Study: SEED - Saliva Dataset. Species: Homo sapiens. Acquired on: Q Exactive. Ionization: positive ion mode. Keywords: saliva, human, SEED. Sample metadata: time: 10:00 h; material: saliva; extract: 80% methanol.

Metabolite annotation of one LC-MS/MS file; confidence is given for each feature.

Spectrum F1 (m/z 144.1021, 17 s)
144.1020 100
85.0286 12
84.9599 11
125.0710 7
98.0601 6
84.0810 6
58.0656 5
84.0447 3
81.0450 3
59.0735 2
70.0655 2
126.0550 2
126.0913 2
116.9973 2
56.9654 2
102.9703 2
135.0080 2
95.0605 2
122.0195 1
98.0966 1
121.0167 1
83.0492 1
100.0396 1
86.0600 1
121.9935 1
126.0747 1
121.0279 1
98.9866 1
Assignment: The ion is C7H14NO2+. Estimated probability 0.97.
Peak formulas, by exact mass: 144.1020 C7H14NO2+ precursor; 126.0913 C7H12NO+ loss of H2O; 100.0396 C4H6NO2+ loss of C3H8; 98.0966 C6H12N+ loss of CH2O2; 98.0601 C5H8NO+ loss of C2H6O; 86.0600 C4H8NO+ loss of C3H6O; 85.0286 C4H5O2+ loss of C3H9N; 84.0810 C5H10N+ loss of C2H4O2; 84.0447 C4H6NO+ loss of C3H8O; 83.0492 C5H7O+ loss of C2H7NO; 70.0655 C4H8N+ loss of C3H6O2; 58.0656 C3H8N+ loss of C4H6O2

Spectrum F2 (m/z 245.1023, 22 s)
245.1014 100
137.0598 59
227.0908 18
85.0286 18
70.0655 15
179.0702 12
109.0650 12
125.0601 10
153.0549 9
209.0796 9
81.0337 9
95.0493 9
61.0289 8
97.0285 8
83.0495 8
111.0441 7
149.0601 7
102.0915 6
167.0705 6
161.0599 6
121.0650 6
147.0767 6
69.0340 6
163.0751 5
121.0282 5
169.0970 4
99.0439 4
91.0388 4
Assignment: C11H17O6+ fits the precursor and fragments; [M+H]+ of C11H16O6. Structure not assigned.
Peak formulas, by exact mass: 245.1014 C11H17O6+ precursor; 179.0702 C10H11O3+ loss of CH6O3; 167.0705 C9H11O3+ loss of C2H6O3; 163.0751 C10H11O2+ loss of CH6O4; 161.0599 C10H9O2+ loss of CH8O4; 153.0549 C8H9O3+ loss of C3H8O3; 149.0601 C9H9O2+ loss of C2H8O4; 137.0598 C8H9O2+; 125.0601 C7H9O2+; 121.0650 C8H9O+; 121.0282 C7H5O2+; 111.0441 C6H7O2+; 109.0650 C7H9O+; 99.0439 C5H7O2+; 97.0285 C5H5O2+; 95.0493 C6H7O+; 91.0388 C3H7O3+; 85.0286 C4H5O2+; 83.0495 C5H7O+; 81.0337 C5H5O+; 69.0340 C4H5O+; 61.0289 C2H5O2+

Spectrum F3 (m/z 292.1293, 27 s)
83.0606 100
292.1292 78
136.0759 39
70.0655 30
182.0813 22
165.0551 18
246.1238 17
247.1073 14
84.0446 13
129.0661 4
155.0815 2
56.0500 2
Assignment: The ion is C14H18N3O4+. Estimated probability 1.00.
Peak formulas, by exact mass: 292.1292 C14H18N3O4+ precursor; 247.1073 C13H15N2O3+ loss of CH3NO; 246.1238 C13H16N3O2+ loss of CH2O2; 182.0813 C9H12NO3+; 165.0551 C9H9O3+; 136.0759 C8H10NO+; 84.0446 C4H6NO+; 83.0606 C4H7N2+; 70.0655 C4H8N+

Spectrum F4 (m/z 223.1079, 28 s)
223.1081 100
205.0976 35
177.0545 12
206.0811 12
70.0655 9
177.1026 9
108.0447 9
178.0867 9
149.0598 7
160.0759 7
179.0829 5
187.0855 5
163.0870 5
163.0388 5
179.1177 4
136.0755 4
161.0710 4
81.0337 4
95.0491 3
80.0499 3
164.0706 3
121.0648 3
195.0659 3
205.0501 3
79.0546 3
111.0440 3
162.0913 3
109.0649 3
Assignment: The ion is C11H15N2O3+. May be an in-source fragment. Estimated probability 0.97.
Peak formulas, by exact mass: 223.1081 C11H15N2O3+ precursor; 206.0811 C11H12NO3+ loss of NH3; 205.0976 C11H13N2O2+ loss of H2O; 179.1177 C10H15N2O+ loss of CO2; 178.0867 C10H12NO2+ loss of CH3NO; 177.1026 C10H13N2O+ loss of CH2O2; 177.0545 C10H9O3+ loss of CH6N2; 164.0706 C9H10NO2+ loss of C2H5NO; 163.0870 C9H11N2O+ loss of C2H4O2; 163.0388 C9H7O3+ loss of C2H8N2; 162.0913 C10H12NO+ loss of CH3NO2; 161.0710 C9H9N2O+ loss of C2H6O2; 160.0759 C10H10NO+ loss of CH5NO2; 149.0598 C9H9O2+ loss of C2H6N2O; 136.0755 C8H10NO+ loss of C3H5NO2; 121.0648 C8H9O+; 111.0440 C6H7O2+; 109.0649 C7H9O+; 108.0447 C6H6NO+; 95.0491 C6H7O+; 81.0337 C5H5O+; 80.0499 C5H6N+; 79.0546 C6H7+; 70.0655 C4H8N+

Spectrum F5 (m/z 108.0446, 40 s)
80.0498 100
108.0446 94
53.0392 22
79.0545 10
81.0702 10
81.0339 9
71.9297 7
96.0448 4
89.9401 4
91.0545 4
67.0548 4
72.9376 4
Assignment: The ion is C6H6NO+. Estimated probability 1.00.
Peak formulas, by exact mass: 108.0446 C6H6NO+ precursor; 81.0339 C5H5O+ loss of HCN; 80.0498 C5H6N+ loss of CO; 53.0392 C4H5+ loss of C2HNO

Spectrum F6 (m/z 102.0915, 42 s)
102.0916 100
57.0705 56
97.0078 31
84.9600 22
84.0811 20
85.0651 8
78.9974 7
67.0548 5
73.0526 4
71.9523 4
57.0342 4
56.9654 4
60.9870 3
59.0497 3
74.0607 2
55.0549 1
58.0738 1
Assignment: The ion is C5H12NO+. Estimated probability 1.00.
Peak formulas, by exact mass: 102.0916 C5H12NO+ precursor; 85.0651 C5H9O+ loss of NH3; 84.0811 C5H10N+ loss of H2O; 67.0548 C5H7+ loss of H2O + NH3; 59.0497 C3H7O+ loss of C2H5N; 57.0705 C4H9+ loss of CH3NO; 57.0342 C3H5O+ loss of C2H7N

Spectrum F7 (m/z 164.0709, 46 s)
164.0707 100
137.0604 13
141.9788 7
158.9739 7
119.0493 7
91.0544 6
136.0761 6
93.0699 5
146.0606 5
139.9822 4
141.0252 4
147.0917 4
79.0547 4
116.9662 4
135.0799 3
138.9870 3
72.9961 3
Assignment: The ion is C9H10NO2+. Estimated probability 0.96.
Peak formulas, by exact mass: 164.0707 C9H10NO2+ precursor; 146.0606 C9H8NO+ loss of H2O; 137.0604 C8H9O2+ loss of HCN; 136.0761 C8H10NO+ loss of CO; 119.0493 C8H7O+ loss of CH3NO; 93.0699 C7H9+ loss of C2HNO2; 91.0544 C7H7+ loss of C2H3NO2; 79.0547 C6H7+ loss of C3H3NO2
Ranked candidates for C9H9NO2 [M+H]+: 4-methyl-3a,7a-dihydroisoindole-1,3-dione, CC1=CC=CC2C(=O)NC(=O)C12, p=0.16; 3-azatricyclo[5.2.1.01,5]dec-8-ene-2,4-dione, O=C1NC(=O)C23C=CC(CC12)C3, p=0.08; 4-methylidene-5,7a-dihydro-3aH-isoindole-1,3-dione, C=C1CC=CC2C(=O)NC(=O)C12, p=0.06; O=CNC=Cc1ccc(O)cc1, p=0.05; something else, p=0.65

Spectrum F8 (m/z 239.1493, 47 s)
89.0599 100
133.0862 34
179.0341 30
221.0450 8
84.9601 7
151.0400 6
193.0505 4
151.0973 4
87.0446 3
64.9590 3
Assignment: The ion is C10H23O6+. May be an in-source fragment. Estimated probability 0.98.
Peak formulas, by exact mass: 133.0862 C6H13O3+; 89.0599 C4H9O2+

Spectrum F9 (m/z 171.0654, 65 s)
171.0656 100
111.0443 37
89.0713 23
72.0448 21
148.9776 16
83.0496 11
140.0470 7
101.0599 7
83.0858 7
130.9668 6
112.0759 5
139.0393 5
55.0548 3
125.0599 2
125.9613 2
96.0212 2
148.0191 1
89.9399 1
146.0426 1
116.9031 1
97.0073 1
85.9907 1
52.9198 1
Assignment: C8H11O4+; most likely C8H10O4 as [M+H]+. No structure assigned. Estimated probability 0.91.
Peak formulas, by exact mass: 171.0656 C8H11O4+ precursor; 140.0470 C7H8O3+•; 139.0393 C7H7O3+ loss of CH4O; 125.0599 C7H9O2+ loss of CH2O2; 111.0443 C6H7O2+ loss of C2H4O2; 101.0599 C5H9O2+ loss of C3H2O2; 83.0858 C6H11+ loss of C2O4; 83.0496 C5H7O+ loss of C3H4O3; 55.0548 C4H7+
Ranked candidates for C8H10O4 [M+H]+: COc1cc(O)cc(OC)c1O, p=0.06; 2,5-dimethoxybenzene-1,3-diol, COc1cc(O)c(OC)c(O)c1, p=0.04; 3,5-dimethoxybenzene-1,2-diol, COc1cc(O)c(O)c(OC)c1, p=0.04; something else, p=0.86

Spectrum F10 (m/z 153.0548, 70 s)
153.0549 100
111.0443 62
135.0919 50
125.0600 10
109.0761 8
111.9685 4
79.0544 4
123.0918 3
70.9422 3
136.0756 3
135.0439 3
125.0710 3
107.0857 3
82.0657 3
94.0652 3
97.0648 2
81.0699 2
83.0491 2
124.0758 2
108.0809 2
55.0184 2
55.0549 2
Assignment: The ion is C8H9O3+. Estimated probability 0.99.
Peak formulas, by exact mass: 153.0549 C8H9O3+ precursor; 135.0439 C8H7O2+ loss of H2O; 125.0600 C7H9O2+ loss of CO; 111.0443 C6H7O2+ loss of C2H2O; 79.0544 C6H7+ loss of C2H2O3

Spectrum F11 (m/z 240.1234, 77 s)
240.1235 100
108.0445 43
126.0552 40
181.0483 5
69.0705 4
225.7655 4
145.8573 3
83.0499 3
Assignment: The ion is C12H18NO4+. Estimated probability 1.00.
Peak formulas, by exact mass: 240.1235 C12H18NO4+ precursor; 126.0552 C6H8NO2+; 108.0445 C6H6NO+; 83.0499 C5H7O+; 69.0705 C5H9+

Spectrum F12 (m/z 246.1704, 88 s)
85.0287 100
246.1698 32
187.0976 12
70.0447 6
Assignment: The ion is C12H24NO4+. Estimated probability 0.97.
Peak formulas, by exact mass: 246.1698 C12H24NO4+ precursor; 187.0976 C9H15O4+ loss of C3H9N; 85.0287 C4H5O2+

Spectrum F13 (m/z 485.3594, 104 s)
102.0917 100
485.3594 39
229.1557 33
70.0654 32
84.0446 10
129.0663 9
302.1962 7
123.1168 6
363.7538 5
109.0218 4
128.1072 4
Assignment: C26H49N2O6+; most likely C26H48N2O6 as [M+H]+. No structure assigned. Estimated probability 0.97.
Peak formulas, by exact mass: 485.3594 C26H49N2O6+ precursor; 302.1962 C15H28NO5+; 229.1557 C11H21N2O3+; 129.0663 C5H9N2O2+; 123.1168 C9H15+; 102.0917 C5H12NO+; 84.0446 C4H6NO+; 70.0654 C4H8N+
Ranked candidates for C26H48N2O6 [M+H]+: CC1(C)CC(OC(=O)CCC(=O)OC2CC(C)(C)N(CCO)C(C)(C)C2)CC(C)(C)N1CCO, p=0.45; CC(O)N1C(C)(C)CC(OC(=O)CCC(=O)OC2CC(C)(C)N(C(C)O)C(C)(C)C2)CC1(C)C, p=0.16; CCON1C(C)(C)CC(OC(=O)CCC(=O)OC2CC(C)(C)N(OCC)C(C)(C)C2)CC1(C)C, p=0.13; CC1(C)CC(C(CC(=O)O)(C(=O)O)C2CC(C)(C)N(CCO)C(C)(C)C2)CC(C)(C)N1CCO, p=0.04; something else, p=0.22

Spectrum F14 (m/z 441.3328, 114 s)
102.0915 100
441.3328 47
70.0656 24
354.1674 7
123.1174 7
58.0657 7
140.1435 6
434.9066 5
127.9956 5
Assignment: C24H45N2O5+; most likely C24H44N2O5 as [M+H]+. No structure assigned. Estimated probability 0.90.
Peak formulas, by exact mass: 441.3328 C24H45N2O5+ precursor; 140.1435 C9H18N+; 123.1174 C9H15+; 102.0915 C5H12NO+; 70.0656 C4H8N+; 58.0657 C3H8N+

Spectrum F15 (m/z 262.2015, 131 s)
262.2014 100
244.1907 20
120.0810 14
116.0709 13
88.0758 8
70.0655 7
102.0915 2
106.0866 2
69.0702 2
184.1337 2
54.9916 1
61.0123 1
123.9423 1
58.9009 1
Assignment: The ion is C13H28NO4+. Estimated probability 0.96.
Peak formulas, by exact mass: 262.2014 C13H28NO4+ precursor; 244.1907 C13H26NO3+ loss of H2O; 184.1337 C10H18NO2+ loss of C3H10O2; 120.0810 C8H10N+; 116.0709 C5H10NO2+; 106.0866 C4H12NO2+; 102.0915 C5H12NO+; 88.0758 C4H10NO+; 70.0655 C4H8N+; 69.0702 C5H9+

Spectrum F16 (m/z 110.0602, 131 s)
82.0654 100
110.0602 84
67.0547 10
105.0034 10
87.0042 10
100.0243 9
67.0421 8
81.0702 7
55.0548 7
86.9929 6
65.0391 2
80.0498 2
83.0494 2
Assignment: The ion is C6H8NO+. Estimated probability 1.00.
Peak formulas, by exact mass: 110.0602 C6H8NO+ precursor; 82.0654 C5H8N+ loss of CO; 67.0547 C5H7+ loss of HNCO; 55.0548 C4H7+ loss of C2HNO

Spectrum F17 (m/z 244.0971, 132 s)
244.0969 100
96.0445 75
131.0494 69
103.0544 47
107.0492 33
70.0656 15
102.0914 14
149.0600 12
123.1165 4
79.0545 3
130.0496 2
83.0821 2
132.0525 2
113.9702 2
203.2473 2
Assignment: The ion is C14H14NO3+. Likely class: Phenylpropanoic acids. Estimated probability 0.94.
Peak formulas, by exact mass: 244.0969 C14H14NO3+ precursor; 149.0600 C9H9O2+ loss of C5H5NO; 131.0494 C9H7O+; 107.0492 C7H7O+; 103.0544 C8H7+; 96.0445 C5H6NO+; 79.0545 C6H7+; 70.0656 C4H8N+
Ranked candidates for C14H14NO3 [M]+: 2-(3-hydroxypyridin-1-ium-1-yl)-3-phenylpropanoate, O=C(O)C(Cc1ccccc1)[n+]1cccc(O)c1, p=0.30; something else, p=0.70

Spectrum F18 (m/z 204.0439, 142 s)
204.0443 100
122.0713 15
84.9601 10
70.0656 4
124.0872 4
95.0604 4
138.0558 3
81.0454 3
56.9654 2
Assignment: The ion is C6H10N3O3S+. Another ion of the same compound would help confirm this. Estimated probability 0.98.
Peak formulas, by exact mass: 204.0443 C6H10N3O3S+ precursor; 124.0872 C6H10N3+ loss of SO3; 122.0713 C6H8N3+ loss of H2O3S; 95.0604 C5H7N2+; 81.0454 C4H5N2+; 70.0656 C4H8N+

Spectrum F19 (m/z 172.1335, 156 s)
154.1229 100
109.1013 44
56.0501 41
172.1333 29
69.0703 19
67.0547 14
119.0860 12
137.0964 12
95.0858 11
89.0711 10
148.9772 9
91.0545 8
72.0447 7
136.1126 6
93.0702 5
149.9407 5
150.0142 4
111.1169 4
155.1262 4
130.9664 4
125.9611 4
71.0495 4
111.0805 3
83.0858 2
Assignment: C9H18NO2+; most likely C9H17NO2 as [M+H]+. No structure assigned. Estimated probability 0.76.
Peak formulas, by exact mass: 172.1333 C9H18NO2+ precursor; 154.1229 C9H16NO+ loss of H2O; 137.0964 C9H13O+ loss of H2O + NH3; 136.1126 C9H14N+ loss of 2 H2O; 119.0860 C9H11+ loss of 2 H2O + NH3; 111.1169 C8H15+ loss of CH3NO2; 109.1013 C8H13+ loss of CH5NO2; 95.0858 C7H11+ loss of C2H7NO2; 93.0702 C7H9+ loss of C2H9NO2; 91.0545 C7H7+ loss of C2H11NO2; 72.0447 C3H6NO+; 69.0703 C5H9+; 67.0547 C5H7+; 56.0501 C3H6N+

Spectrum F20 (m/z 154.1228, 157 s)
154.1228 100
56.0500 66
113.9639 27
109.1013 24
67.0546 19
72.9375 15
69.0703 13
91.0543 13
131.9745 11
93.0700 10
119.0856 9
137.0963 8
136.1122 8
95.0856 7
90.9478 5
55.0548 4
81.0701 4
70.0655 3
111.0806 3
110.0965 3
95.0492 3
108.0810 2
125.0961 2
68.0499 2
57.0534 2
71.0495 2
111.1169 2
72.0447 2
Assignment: The ion is C9H16NO+. Estimated probability 1.00. May be an in-source fragment of F19.
Peak formulas, by exact mass: 154.1228 C9H16NO+ precursor; 137.0963 C9H13O+ loss of NH3; 136.1122 C9H14N+ loss of H2O; 119.0856 C9H11+ loss of H2O + NH3; 111.0806 C7H11O+ loss of C2H5N; 110.0965 C7H12N+ loss of C2H4O; 109.1013 C8H13+ loss of CH3NO; 95.0856 C7H11+ loss of C2H5NO; 93.0700 C7H9+ loss of C2H7NO; 91.0543 C7H7+ loss of C2H9NO; 81.0701 C6H9+ loss of C3H7NO; 70.0655 C4H8N+ loss of C5H8O; 69.0703 C5H9+ loss of C4H7NO; 67.0546 C5H7+ loss of C4H9NO; 56.0500 C3H6N+ loss of C6H10O; 55.0548 C4H7+ loss of C5H9NO

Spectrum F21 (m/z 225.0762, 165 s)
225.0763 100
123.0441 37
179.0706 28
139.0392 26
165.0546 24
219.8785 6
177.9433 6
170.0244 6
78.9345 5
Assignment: C11H13O5+; most likely C11H12O5 as [M+H]+. No structure assigned. Estimated probability 0.84.
Peak formulas, by exact mass: 225.0763 C11H13O5+ precursor; 179.0706 C10H11O3+ loss of CH2O2; 165.0546 C9H9O3+ loss of C2H4O2; 139.0392 C7H7O3+ loss of C4H6O2; 123.0441 C7H7O2+

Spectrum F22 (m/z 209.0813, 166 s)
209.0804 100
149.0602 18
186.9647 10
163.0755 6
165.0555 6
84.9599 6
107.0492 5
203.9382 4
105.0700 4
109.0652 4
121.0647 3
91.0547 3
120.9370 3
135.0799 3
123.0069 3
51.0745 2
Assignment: The ion is C11H13O4+. Estimated probability 1.00.
Peak formulas, by exact mass: 209.0804 C11H13O4+ precursor; 165.0555 C9H9O3+ loss of C2H4O; 163.0755 C10H11O2+ loss of CH2O2; 149.0602 C9H9O2+ loss of C2H4O2; 135.0799 C9H11O+ loss of C2H2O3; 121.0647 C8H9O+ loss of C3H4O3; 109.0652 C7H9O+; 107.0492 C7H7O+; 105.0700 C8H9+; 91.0547 C7H7+
